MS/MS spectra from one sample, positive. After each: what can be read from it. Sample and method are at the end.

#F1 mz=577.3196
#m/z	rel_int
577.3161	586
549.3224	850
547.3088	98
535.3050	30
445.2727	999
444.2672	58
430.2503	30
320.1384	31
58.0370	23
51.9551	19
Unassigned. RT = 4387 s

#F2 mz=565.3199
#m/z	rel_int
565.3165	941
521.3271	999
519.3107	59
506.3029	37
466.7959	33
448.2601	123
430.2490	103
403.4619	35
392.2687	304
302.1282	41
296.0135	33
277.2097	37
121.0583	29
Unknown. RT = 4389 s

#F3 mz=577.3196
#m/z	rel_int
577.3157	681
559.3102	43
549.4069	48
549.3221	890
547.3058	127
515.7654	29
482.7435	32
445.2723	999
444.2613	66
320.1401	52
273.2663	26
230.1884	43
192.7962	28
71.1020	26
Unknown. RT = 4389 s

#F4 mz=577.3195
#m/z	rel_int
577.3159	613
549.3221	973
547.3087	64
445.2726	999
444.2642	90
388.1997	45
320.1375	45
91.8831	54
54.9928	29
Unassigned. RT = 4390 s

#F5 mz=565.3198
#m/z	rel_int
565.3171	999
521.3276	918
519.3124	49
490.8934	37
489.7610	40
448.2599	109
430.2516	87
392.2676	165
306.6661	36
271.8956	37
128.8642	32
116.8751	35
No annotation. RT = 4391 s

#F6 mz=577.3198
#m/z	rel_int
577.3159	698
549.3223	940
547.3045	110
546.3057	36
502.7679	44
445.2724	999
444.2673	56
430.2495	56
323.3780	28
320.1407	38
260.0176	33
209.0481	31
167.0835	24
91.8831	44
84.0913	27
No confident match or formula. RT = 4392 s

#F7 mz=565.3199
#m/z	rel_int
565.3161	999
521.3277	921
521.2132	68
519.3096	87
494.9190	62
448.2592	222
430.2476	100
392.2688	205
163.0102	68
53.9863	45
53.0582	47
No confident match or formula. RT = 4392 s

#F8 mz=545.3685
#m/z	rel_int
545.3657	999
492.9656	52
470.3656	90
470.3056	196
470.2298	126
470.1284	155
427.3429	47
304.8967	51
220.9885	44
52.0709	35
Not annotated. RT = 4393 s

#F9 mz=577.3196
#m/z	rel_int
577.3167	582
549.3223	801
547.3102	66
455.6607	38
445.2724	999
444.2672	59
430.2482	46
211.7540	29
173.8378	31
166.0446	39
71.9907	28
No annotation. RT = 4394 s

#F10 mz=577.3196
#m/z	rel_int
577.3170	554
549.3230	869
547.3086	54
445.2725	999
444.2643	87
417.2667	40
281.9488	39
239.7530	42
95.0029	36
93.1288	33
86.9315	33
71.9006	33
No confident match or formula. RT = 4395 s

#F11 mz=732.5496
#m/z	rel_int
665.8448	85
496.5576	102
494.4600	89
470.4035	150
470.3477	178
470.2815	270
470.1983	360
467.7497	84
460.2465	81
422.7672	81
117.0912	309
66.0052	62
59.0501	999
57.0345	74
Unassigned. RT = 4396 s

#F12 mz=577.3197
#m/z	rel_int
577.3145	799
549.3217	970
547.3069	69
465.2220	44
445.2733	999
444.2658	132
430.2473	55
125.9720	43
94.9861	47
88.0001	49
Unassigned. RT = 4397 s

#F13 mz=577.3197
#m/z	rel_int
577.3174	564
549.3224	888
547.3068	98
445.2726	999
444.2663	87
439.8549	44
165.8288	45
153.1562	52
No annotation. RT = 4398 s

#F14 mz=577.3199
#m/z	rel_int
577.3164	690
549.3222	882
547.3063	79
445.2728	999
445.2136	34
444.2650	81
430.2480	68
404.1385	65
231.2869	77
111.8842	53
No annotation. RT = 4400 s

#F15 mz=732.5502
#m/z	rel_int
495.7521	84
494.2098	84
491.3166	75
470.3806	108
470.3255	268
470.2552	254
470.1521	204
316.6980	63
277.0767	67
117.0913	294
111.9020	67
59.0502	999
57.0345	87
No annotation. RT = 4404 s

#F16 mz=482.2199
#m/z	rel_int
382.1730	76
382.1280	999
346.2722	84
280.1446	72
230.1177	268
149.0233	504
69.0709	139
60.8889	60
No confident match or formula. RT = 4408 s

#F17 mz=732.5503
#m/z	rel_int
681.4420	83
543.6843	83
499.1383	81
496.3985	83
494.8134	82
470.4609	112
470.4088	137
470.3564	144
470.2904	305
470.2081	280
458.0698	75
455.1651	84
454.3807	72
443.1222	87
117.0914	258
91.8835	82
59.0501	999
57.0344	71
No confident match or formula. RT = 4408 s

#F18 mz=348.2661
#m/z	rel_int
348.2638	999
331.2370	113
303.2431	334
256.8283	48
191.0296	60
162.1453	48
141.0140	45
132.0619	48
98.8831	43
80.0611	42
No confident match or formula. RT = 4414 s

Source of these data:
Organism or sample type: Streptomyces coelicolor
MS platform: Diones UltiMate 3000
Preparation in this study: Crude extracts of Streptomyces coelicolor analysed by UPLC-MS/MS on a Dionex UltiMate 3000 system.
Title: Streptomyces data August 2019
